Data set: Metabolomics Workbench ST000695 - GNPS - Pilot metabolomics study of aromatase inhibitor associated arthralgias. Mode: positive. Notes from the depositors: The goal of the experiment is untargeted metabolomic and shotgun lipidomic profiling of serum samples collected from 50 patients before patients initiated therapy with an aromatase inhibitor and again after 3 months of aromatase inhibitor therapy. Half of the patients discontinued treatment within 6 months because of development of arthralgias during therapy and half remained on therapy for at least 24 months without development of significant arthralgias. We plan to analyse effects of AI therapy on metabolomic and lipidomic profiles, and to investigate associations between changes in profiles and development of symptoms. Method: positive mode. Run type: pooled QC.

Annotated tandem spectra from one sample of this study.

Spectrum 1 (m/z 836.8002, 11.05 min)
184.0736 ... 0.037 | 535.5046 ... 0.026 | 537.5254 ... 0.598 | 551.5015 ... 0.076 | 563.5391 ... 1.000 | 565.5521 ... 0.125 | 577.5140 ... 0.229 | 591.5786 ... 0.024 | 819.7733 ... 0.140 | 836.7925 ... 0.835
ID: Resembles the [M+NH4]+ spectrum of TG 52:1 (m/z 878.8171); the precursor differs by -C2H2O. Ion C53H106NO5+, neutral C53H102O5. Treat the relationship as a lead only.
Peak assignments: 537.5254 = C35H69O3+; 551.5015 = C35H67O4+; 563.5391 = C37H71O3+; 565.5521 = C37H73O3+

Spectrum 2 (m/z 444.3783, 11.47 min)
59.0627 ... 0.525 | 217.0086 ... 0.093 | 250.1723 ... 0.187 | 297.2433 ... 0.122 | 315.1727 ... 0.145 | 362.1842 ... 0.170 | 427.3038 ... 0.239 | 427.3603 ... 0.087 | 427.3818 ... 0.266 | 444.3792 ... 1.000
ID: No confident match or formula.

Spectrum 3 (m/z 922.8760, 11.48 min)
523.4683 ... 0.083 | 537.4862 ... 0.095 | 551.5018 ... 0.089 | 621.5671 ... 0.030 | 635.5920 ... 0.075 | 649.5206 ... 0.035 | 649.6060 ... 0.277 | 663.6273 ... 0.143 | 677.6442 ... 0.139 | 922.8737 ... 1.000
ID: The ion is C58H116NO6+. Class: Glycerolipids. Estimated probability 1.00.
Peak assignments: 523.4683 = C33H63O4+; 537.4862 = C34H65O4+; 551.5018 = C35H67O4+; 663.6273 = C43H83O4+; 677.6442 = C44H85O4+; 922.8737 = precursor

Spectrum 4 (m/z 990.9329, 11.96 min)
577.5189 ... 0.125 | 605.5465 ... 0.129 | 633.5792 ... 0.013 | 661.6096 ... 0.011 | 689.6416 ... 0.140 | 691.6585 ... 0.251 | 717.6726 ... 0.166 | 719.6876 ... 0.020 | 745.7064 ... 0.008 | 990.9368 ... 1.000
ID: Tentative composition C63H124NO6+.
Peak assignments: 577.5189 = C37H69O4+; 605.5465 = C39H73O4+; 633.5792 = C41H77O4+; 661.6096 = C43H81O4+; 689.6416 = C45H85O4+; 691.6585 = C45H87O4+; 717.6726 = C47H89O4+; 719.6876 = C47H91O4+; 990.9368 = precursor
